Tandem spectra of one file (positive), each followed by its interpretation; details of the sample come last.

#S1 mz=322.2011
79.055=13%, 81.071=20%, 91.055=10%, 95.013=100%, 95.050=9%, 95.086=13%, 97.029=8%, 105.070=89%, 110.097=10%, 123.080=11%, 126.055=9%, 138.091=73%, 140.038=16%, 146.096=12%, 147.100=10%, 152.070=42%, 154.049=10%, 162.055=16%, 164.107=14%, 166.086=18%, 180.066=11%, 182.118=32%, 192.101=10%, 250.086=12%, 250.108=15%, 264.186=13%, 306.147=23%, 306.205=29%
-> Ion formula C18H28NO4+; adduct and structure open. Estimated probability 0.91. tR 11.4 min.
Peaks: 250.108 = C13H16NO4+ (C5H12 lost); 192.101 = C11H14NO2+ (C7H14O2 lost); 182.118 = C10H16NO2+ (C8H12O2 lost); 180.066 = C9H10NO3+ (C9H18O lost); 166.086 = C9H12NO2+ (C9H16O2 lost); 164.107 = C10H14NO+ (C8H14O3 lost); 162.055 = C9H8NO2+ (C9H20O2 lost); 152.070 = C8H10NO2+ (C10H18O2 lost); 146.096 = C10H12N+ (C8H16O4 lost); 138.091 = C8H12NO+ (C10H16O3 lost); 126.055 = C6H8NO2+ (C12H20O2 lost); 123.080 = C8H11O+ (C10H17NO3 lost); 110.097 = C7H12N+; 105.070 = C8H9+; 97.029 = C5H5O2+; 95.086 = C7H11+; 95.050 = C6H7O+; 95.013 = C5H3O2+; 91.055 = C7H7+; 81.071 = C6H9+; 79.055 = C6H7+

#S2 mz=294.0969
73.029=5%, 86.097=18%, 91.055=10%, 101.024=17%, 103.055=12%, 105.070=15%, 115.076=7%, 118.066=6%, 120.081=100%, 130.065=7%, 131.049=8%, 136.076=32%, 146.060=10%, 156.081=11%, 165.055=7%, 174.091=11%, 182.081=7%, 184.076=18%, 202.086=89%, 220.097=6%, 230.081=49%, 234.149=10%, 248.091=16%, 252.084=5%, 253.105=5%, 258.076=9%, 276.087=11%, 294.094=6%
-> C14H16NO6+; most likely C14H15NO6 as [M+H]+. No structure assigned. Likely class: Carboxylic acids and derivatives. Estimated probability 0.95. tR 10.6 min.
Peaks: 276.087 = C14H14NO5+ (H2O lost); 258.076 = C14H12NO4+ (2 H2O lost); 248.091 = C13H14NO4+ (CH2O2 lost); 230.081 = C13H12NO3+ (CH2O2 + H2O lost); 220.097 = C12H14NO3+ (C2H2O3 lost); 202.086 = C12H12NO2+ (C2H4O4 lost); 184.076 = C12H10NO+ (C2H6O5 lost); 182.081 = C9H12NO3+ (C5H4O3 lost); 174.091 = C11H12NO+ (C3H4O5 lost); 165.055 = C9H9O3+ (C5H7NO3 lost); 156.081 = C11H10N+ (C3H6O6 lost); 146.060 = C9H8NO+ (C5H8O5 lost); 136.076 = C8H10NO+ (C6H6O5 lost); 131.049 = C9H7O+ (C5H9NO5 lost); 130.065 = C9H8N+ (C5H8O6 lost); 120.081 = C8H10N+ (C6H6O6 lost); 118.066 = C8H8N+ (C6H8O6 lost); 115.076 = C6H11O2+ (C8H5NO4 lost); 105.070 = C8H9+ (C6H7NO6 lost); 103.055 = C8H7+ (C6H9NO6 lost); 101.024 = C4H5O3+ (C10H11NO3 lost); 91.055 = C7H7+; 73.029 = C3H5O2+
Chance of each structure for C14H15NO6 [M+H]+: O=C(O)CCC(=O)C(=O)NC(Cc1ccccc1)C(=O)O (in silico) 0.19; O=C(CCC(=O)C(=O)O)NC(Cc1ccccc1)C(=O)O (in silico) 0.03; other 0.78

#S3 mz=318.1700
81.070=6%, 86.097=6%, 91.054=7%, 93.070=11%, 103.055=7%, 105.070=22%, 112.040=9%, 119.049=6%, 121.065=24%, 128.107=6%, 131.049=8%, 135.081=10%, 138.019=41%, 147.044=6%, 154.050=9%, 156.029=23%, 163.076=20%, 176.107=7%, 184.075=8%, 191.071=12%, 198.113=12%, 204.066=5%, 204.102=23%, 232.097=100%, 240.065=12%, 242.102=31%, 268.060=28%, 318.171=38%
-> Ion formula C18H24NO4+; adduct and structure open. Estimated probability 0.94. tR 11.0 min.
Peaks: 318.171 = C18H24NO4+ (precursor); 232.097 = C13H14NO3+ (C5H10O lost); 204.102 = C12H14NO2+ (C6H10O2 lost); 204.066 = C11H10NO3+ (C7H14O lost); 198.113 = C10H16NO3+ (C8H8O lost); 191.071 = C11H11O3+ (C7H13NO lost); 184.075 = C12H10NO+ (C6H14O3 lost); 176.107 = C11H14NO+ (C7H10O3 lost); 163.076 = C10H11O2+ (C8H13NO2 lost); 156.029 = C6H6NO4+ (C12H18 lost); 154.050 = C7H8NO3+ (C11H16O lost); 147.044 = C9H7O2+ (C9H17NO2 lost); 138.019 = C6H4NO3+ (C12H20O lost); 135.081 = C9H11O+ (C9H13NO3 lost); 131.049 = C9H7O+ (C9H17NO3 lost); 128.107 = C7H14NO+ (C11H10O3 lost); 121.065 = C8H9O+ (C10H15NO3 lost); 119.049 = C8H7O+ (C10H17NO3 lost); 112.040 = C5H6NO2+; 105.070 = C8H9+; 103.055 = C8H7+; 93.070 = C7H9+; 91.054 = C7H7+; 86.097 = C5H12N+; 81.070 = C6H9+

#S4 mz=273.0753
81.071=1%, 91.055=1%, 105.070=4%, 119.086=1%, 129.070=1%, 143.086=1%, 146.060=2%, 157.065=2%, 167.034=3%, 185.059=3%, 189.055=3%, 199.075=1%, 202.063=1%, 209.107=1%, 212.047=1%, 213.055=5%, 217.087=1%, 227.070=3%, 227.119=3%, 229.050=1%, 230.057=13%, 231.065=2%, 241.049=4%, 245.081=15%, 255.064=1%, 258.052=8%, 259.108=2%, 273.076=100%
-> Ion formula C15H13O5+; adduct and structure open. Estimated probability 0.98. tR 11.3 min.
Peaks: 273.076 = C15H13O5+ (precursor); 258.052 = C14H10O5+•; 245.081 = C14H13O4+ (CO lost); 241.049 = C14H9O4+ (CH4O lost); 231.065 = C13H11O4+ (C2H2O lost); 230.057 = C13H10O4+•; 229.050 = C13H9O4+ (C2H4O lost); 227.070 = C14H11O3+ (CH2O2 lost); 217.087 = C13H13O3+ (C2O2 lost); 213.055 = C13H9O3+ (C2H4O2 lost); 199.075 = C13H11O2+ (C2H2O3 lost); 189.055 = C11H9O3+ (C4H4O2 lost); 185.059 = C12H9O2+ (C3H4O3 lost); 167.034 = C8H7O4+ (C7H6O lost); 157.065 = C11H9O+ (C4H4O4 lost); 143.086 = C11H11+ (C4H2O5 lost); 129.070 = C10H9+ (C5H4O5 lost); 105.070 = C8H9+ (C7H4O5 lost); 91.055 = C7H7+ (C8H6O5 lost)

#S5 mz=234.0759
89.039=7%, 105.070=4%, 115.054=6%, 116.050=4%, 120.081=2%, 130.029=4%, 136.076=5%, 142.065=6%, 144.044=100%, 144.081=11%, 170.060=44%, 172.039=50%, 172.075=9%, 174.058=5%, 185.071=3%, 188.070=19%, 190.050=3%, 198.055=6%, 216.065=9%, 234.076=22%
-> C12H12NO4+; most likely C12H11NO4 as [M+H]+. No structure assigned. Estimated probability 0.97. tR 11.0 min.
Peaks: 234.076 = C12H12NO4+ (precursor); 216.065 = C12H10NO3+ (H2O lost); 198.055 = C12H8NO2+ (2 H2O lost); 188.070 = C11H10NO2+ (CH2O2 lost); 172.075 = C11H10NO+ (CH2O3 lost); 172.039 = C10H6NO2+ (C2H6O2 lost); 170.060 = C11H8NO+ (CH2O2 + H2O lost); 144.081 = C10H10N+ (C2H2O4 lost); 144.044 = C9H6NO+ (C3H6O3 lost); 142.065 = C10H8N+ (C2H4O4 lost); 136.076 = C8H10NO+ (C4H2O3 lost); 115.054 = C9H7+ (C3H5NO4 lost); 89.039 = C7H5+ (C5H7NO4 lost)
Chance of each structure for C12H11NO4 [M+H]+: CC(O)c1onc(-c2ccccc2)c1C(=O)O 0.26; other 0.74

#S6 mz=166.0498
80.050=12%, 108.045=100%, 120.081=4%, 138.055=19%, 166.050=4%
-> C8H8NO3+; most likely C8H7NO3 as [M+H]+. No structure assigned. Estimated probability 0.94. tR 11.2 min.
Peaks: 166.050 = C8H8NO3+ (precursor); 138.055 = C7H8NO2+ (CO lost); 108.045 = C6H6NO+ (C2H2O2 lost); 80.050 = C5H6N+ (C3H2O3 lost)
Chance of each structure for C8H7NO3 [M+H]+: N-(1,3-benzodioxol-5-yl)formamide, O=CNc1ccc2c(c1)OCO2 0.04; 3-oxo-1,4-dihydropyrrolo[2,1-c][1,4]oxazine-6-carbaldehyde, O=Cc1ccc2n1CC(=O)OC2 0.04; 6-amino-1,3-benzodioxole-5-carbaldehyde, Nc1cc2c(cc1C=O)OCO2 0.04; other 0.88

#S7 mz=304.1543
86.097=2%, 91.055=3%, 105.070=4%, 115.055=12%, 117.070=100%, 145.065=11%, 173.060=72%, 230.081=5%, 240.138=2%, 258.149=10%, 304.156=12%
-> C17H22NO4+; most likely C17H21NO4 as [M+H]+. No structure assigned. Likely class: Carboxylic acids and derivatives. Estimated probability 0.97. tR 10.9 min.
Peaks: 304.156 = C17H22NO4+ (precursor); 258.149 = C16H20NO2+ (CH2O2 lost); 230.081 = C13H12NO3+ (C4H10O lost); 173.060 = C11H9O2+ (C6H13NO2 lost); 145.065 = C10H9O+ (C7H13NO3 lost); 117.070 = C9H9+ (C8H13NO4 lost); 115.055 = C9H7+ (C8H15NO4 lost); 105.070 = C8H9+ (C9H13NO4 lost)

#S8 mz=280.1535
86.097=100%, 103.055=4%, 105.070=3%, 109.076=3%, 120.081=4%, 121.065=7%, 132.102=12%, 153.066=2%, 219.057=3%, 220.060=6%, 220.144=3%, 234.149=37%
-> Ion formula C15H22NO4+; adduct and structure open. Likely class: Carboxylic acids and derivatives. Estimated probability 1.00. tR 10.6 min.
Peaks: 234.149 = C14H20NO2+ (CH2O2 lost); 132.102 = C6H14NO2+ (C9H8O2 lost); 121.065 = C8H9O+ (C7H13NO3 lost); 120.081 = C8H10N+ (C7H12O4 lost); 86.097 = C5H12N+ (C10H10O4 lost)

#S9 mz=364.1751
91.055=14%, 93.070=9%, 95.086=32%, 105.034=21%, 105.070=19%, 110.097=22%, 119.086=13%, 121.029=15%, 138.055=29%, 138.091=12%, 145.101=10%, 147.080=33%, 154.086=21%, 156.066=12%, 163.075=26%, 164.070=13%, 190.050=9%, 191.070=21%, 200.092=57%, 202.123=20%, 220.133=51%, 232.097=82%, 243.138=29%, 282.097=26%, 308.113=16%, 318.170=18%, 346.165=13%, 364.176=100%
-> Ion formula C19H26NO6+; adduct and structure open. Estimated probability 0.99. tR 10.7 min.
Peaks: 364.176 = C19H26NO6+ (precursor); 346.165 = C19H24NO5+ (H2O lost); 318.170 = C18H24NO4+ (CH2O2 lost); 308.113 = C15H18NO6+ (C4H8 lost); 282.097 = C13H16NO6+ (C6H10 lost); 243.138 = C16H19O2+ (C3H7NO4 lost); 232.097 = C13H14NO3+ (C6H12O3 lost); 220.133 = C13H18NO2+ (C6H8O4 lost); 202.123 = C13H16NO+ (C6H10O5 lost); 200.092 = C9H14NO4+ (C10H12O2 lost); 191.070 = C11H11O3+ (C8H15NO3 lost); 190.050 = C10H8NO3+ (C9H18O3 lost); 164.070 = C9H10NO2+; 163.075 = C10H11O2+; 156.066 = C7H10NO3+; 154.086 = C8H12NO2+; 147.080 = C10H11O+; 145.101 = C11H13+; 138.091 = C8H12NO+; 138.055 = C7H8NO2+; 121.029 = C7H5O2+; 119.086 = C9H11+; 110.097 = C7H12N+; 105.070 = C8H9+; 105.034 = C7H5O+; 95.086 = C7H11+; 93.070 = C7H9+; 91.055 = C7H7+

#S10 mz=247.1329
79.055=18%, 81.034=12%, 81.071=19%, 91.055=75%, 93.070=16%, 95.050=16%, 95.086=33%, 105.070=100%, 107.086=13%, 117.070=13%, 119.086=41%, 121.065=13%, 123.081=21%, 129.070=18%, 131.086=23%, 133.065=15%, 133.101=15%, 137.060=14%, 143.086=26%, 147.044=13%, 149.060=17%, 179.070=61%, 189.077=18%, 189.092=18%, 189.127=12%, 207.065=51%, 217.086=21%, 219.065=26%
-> Ion formula C15H19O3+; adduct and structure open. Estimated probability 1.00. tR 10.9 min.
Peaks: 217.086 = C13H13O3+ (C2H6 lost); 189.127 = C13H17O+ (C2H2O2 lost); 189.092 = C12H13O2+ (C3H6O lost); 179.070 = C10H11O3+ (C5H8 lost); 149.060 = C9H9O2+ (C6H10O lost); 147.044 = C9H7O2+ (C6H12O lost); 143.086 = C11H11+ (C4H8O3 lost); 137.060 = C8H9O2+ (C7H10O lost); 133.101 = C10H13+ (C5H6O3 lost); 133.065 = C9H9O+ (C6H10O2 lost); 131.086 = C10H11+ (C5H8O3 lost); 129.070 = C10H9+ (C5H10O3 lost); 123.081 = C8H11O+ (C7H8O2 lost); 121.065 = C8H9O+ (C7H10O2 lost); 119.086 = C9H11+ (C6H8O3 lost); 117.070 = C9H9+ (C6H10O3 lost); 107.086 = C8H11+ (C7H8O3 lost); 105.070 = C8H9+ (C7H10O3 lost); 95.086 = C7H11+ (C8H8O3 lost); 95.050 = C6H7O+ (C9H12O2 lost); 93.070 = C7H9+ (C8H10O3 lost); 91.055 = C7H7+ (C8H12O3 lost); 81.071 = C6H9+ (C9H10O3 lost); 81.034 = C5H5O+ (C10H14O2 lost); 79.055 = C6H7+ (C9H12O3 lost)
Chance of each structure for C15H20O4 [M+H-H2O]+: Hulupinic acid, CC(C)=CCC1(CC=C(C)C)C(=O)C(O)=C(O)C1=O 0.12; other 0.88

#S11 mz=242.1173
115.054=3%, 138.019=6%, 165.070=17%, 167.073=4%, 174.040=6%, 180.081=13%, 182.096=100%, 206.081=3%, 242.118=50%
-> Ion formula C15H16NO2+; adduct and structure open. Estimated probability 1.00. tR 10.9 min.
Peaks: 242.118 = C15H16NO2+ (precursor); 182.096 = C13H12N+ (C2H4O2 lost); 180.081 = C13H10N+ (C2H6O2 lost); 165.070 = C13H9+ (C2H7NO2 lost)

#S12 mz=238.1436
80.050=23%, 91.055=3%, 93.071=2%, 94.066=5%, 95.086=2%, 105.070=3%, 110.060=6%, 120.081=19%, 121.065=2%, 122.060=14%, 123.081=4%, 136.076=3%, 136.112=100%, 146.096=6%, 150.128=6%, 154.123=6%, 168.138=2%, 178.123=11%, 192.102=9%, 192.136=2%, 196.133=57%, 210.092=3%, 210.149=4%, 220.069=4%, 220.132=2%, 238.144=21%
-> C13H20NO3+; most likely C13H19NO3 as [M+H]+. No structure assigned. Estimated probability 0.77. tR 10.7 min.
Peaks: 238.144 = C13H20NO3+ (precursor); 210.149 = C12H20NO2+ (CO lost); 196.133 = C11H18NO2+ (C2H2O lost); 192.102 = C11H14NO2+ (C2H6O lost); 178.123 = C11H16NO+ (C2H4O2 lost); 154.123 = C9H16NO+ (C4H4O2 lost); 150.128 = C10H16N+ (C3H4O3 lost); 146.096 = C10H12N+ (C3H8O3 lost); 136.112 = C9H14N+ (C4H6O3 lost); 122.060 = C7H8NO+ (C6H12O2 lost); 120.081 = C8H10N+ (C5H10O3 lost); 110.060 = C6H8NO+ (C7H12O2 lost); 94.066 = C6H8N+ (C7H12O3 lost); 80.050 = C5H6N+ (C8H14O3 lost)

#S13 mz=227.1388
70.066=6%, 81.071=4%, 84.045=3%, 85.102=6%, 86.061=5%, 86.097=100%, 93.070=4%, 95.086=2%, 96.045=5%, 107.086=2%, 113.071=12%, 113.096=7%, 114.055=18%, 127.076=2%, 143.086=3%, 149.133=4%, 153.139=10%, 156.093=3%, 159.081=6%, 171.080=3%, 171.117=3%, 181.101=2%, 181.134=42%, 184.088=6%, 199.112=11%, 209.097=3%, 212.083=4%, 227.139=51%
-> C11H19N2O3+; most likely C11H18N2O3 as [M+H]+. No structure assigned. Likely class: Carboxylic acids and derivatives. Estimated probability 0.87. tR 10.7 min.
Peaks: 227.139 = C11H19N2O3+ (precursor); 181.134 = C10H17N2O+ (CH2O2 lost); 153.139 = C9H17N2+ (C2H2O3 lost); 114.055 = C5H8NO2+ (C6H11NO lost); 113.096 = C7H13O+ (C4H6N2O2 lost); 113.071 = C5H9N2O+ (C6H10O2 lost); 96.045 = C5H6NO+ (C6H13NO2 lost); 86.097 = C5H12N+ (C6H7NO3 lost); 86.061 = C4H8NO+ (C7H11NO2 lost); 85.102 = C6H13+ (C5H6N2O3 lost); 70.066 = C4H8N+ (C7H11NO3 lost)
Chance of each structure for C11H18N2O3 [M+H]+: CC(C)CC1NC(=O)C2C(O)CCN2C1=O 0.03; CCC(C)C1NC(=O)C2C(O)CCN2C1=O 0.03; CC(C)CC1N=C(O)C2CCC(O)N2C1=O 0.03; Staphyloamide A, CCC(C)C1NC(=O)C2(O)CCCN2C1=O 0.03; other 0.88

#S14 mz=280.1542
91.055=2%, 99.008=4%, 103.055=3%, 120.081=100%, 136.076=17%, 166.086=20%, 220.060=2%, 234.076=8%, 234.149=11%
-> Ion formula C15H22NO4+; adduct and structure open. Likely class: Carboxylic acids and derivatives. Estimated probability 1.00. tR 11.1 min.
Peaks: 234.149 = C14H20NO2+ (CH2O2 lost); 166.086 = C9H12NO2+ (C6H10O2 lost); 136.076 = C8H10NO+ (C7H12O3 lost); 120.081 = C8H10N+ (C7H12O4 lost)

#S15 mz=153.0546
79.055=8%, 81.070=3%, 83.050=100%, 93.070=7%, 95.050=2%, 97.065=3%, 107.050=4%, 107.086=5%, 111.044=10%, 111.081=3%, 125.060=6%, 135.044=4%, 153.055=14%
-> Ion formula C8H9O3+; adduct and structure open. Estimated probability 1.00. tR 10.7 min.
Peaks: 153.055 = C8H9O3+ (precursor); 125.060 = C7H9O2+ (CO lost); 111.044 = C6H7O2+ (C2H2O lost); 83.050 = C5H7O+ (C3H2O2 lost); 79.055 = C6H7+ (C2H2O3 lost)

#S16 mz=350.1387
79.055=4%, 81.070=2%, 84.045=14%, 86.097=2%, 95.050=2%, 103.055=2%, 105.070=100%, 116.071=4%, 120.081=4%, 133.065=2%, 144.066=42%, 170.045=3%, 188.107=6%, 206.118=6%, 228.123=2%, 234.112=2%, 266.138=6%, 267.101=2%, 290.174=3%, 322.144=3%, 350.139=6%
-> Best ion formula, uncertain: C21H20NO4+. Estimated probability 0.81. tR 10.9 min.
Peaks: 350.139 = C21H20NO4+ (precursor); 188.107 = C12H14NO+ (C9H6O3 lost); 144.066 = C6H10NO3+; 120.081 = C8H10N+; 116.071 = C5H10NO2+; 105.070 = C8H9+; 84.045 = C4H6NO+

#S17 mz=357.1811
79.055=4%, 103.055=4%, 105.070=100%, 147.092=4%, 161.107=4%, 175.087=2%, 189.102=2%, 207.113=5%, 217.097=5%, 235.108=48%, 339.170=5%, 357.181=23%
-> C20H25N2O4+; most likely C20H24N2O4 as [M+H]+. No structure assigned. Estimated probability 0.93. tR 10.9 min.
Peaks: 357.181 = C20H25N2O4+ (precursor); 339.170 = C20H23N2O3+ (H2O lost); 235.108 = C12H15N2O3+ (C8H10O lost); 217.097 = C12H13N2O2+ (C8H12O2 lost); 207.113 = C11H15N2O2+ (C9H10O2 lost); 161.107 = C10H13N2+ (C10H12O4 lost); 105.070 = C8H9+

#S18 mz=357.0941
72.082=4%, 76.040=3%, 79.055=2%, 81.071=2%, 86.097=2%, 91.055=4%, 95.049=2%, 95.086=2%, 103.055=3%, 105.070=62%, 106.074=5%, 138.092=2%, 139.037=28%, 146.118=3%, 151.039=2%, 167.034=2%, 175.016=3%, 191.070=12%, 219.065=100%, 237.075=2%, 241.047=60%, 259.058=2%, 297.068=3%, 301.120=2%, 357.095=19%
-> C17H18NaO7+; most likely C17H18O7 as [M+Na]+. No structure assigned. Estimated probability 0.96. tR 11.6 min.
Peaks: 357.095 = C17H18NaO7+ (precursor); 241.047 = C12H10NaO4+ (C5H8O3 lost); 219.065 = C12H11O4+ (C5H7NaO3 lost); 191.070 = C11H11O3+ (C6H7NaO4 lost); 139.037 = C5H8NaO3+; 105.070 = C8H9+; 91.055 = C7H7+

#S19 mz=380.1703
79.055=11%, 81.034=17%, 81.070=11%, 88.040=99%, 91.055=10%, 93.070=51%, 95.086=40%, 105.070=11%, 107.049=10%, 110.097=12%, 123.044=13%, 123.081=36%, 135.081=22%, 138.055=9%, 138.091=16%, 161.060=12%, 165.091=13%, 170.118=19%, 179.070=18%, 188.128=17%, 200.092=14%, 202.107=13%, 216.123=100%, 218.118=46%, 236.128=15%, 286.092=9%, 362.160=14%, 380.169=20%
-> C19H26NO7+; most likely C19H25NO7 as [M+H]+. No structure assigned. Estimated probability 0.76. tR 11.2 min.
Peaks: 380.169 = C19H26NO7+ (precursor); 362.160 = C19H24NO6+ (H2O lost); 286.092 = C12H16NO7+ (C7H10 lost); 236.128 = C13H18NO3+ (C6H8O4 lost); 218.118 = C13H16NO2+ (C6H10O5 lost); 216.123 = C10H18NO4+ (C9H8O3 lost); 202.107 = C9H16NO4+ (C10H10O3 lost); 200.092 = C9H14NO4+ (C10H12O3 lost); 188.128 = C9H18NO3+ (C10H8O4 lost); 179.070 = C10H11O3+; 170.118 = C9H16NO2+; 165.091 = C10H13O2+; 161.060 = C10H9O2+; 138.091 = C8H12NO+; 138.055 = C7H8NO2+; 135.081 = C9H11O+; 123.081 = C8H11O+; 123.044 = C7H7O2+; 110.097 = C7H12N+; 107.049 = C7H7O+; 105.070 = C8H9+; 95.086 = C7H11+; 93.070 = C7H9+; 91.055 = C7H7+; 88.040 = C3H6NO2+; 81.070 = C6H9+; 81.034 = C5H5O+; 79.055 = C6H7+

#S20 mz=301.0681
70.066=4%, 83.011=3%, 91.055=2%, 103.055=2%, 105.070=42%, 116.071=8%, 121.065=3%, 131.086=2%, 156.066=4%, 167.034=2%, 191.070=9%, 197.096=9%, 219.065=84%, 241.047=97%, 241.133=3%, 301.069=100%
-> C14H14NaO6+; most likely C14H14O6 as [M+Na]+. No structure assigned. Estimated probability 0.94. tR 10.8 min.
Peaks: 301.069 = C14H14NaO6+ (precursor); 241.047 = C12H10NaO4+ (C2H4O2 lost); 219.065 = C12H11O4+ (C2H3NaO2 lost); 191.070 = C11H11O3+ (C3H3NaO3 lost); 105.070 = C8H9+ (C6H5NaO6 lost)

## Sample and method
Species named by the depositors: Streptomyces
Acquired on: Q Exactive
Sample: extract: methanol; genotype: wild type
Study: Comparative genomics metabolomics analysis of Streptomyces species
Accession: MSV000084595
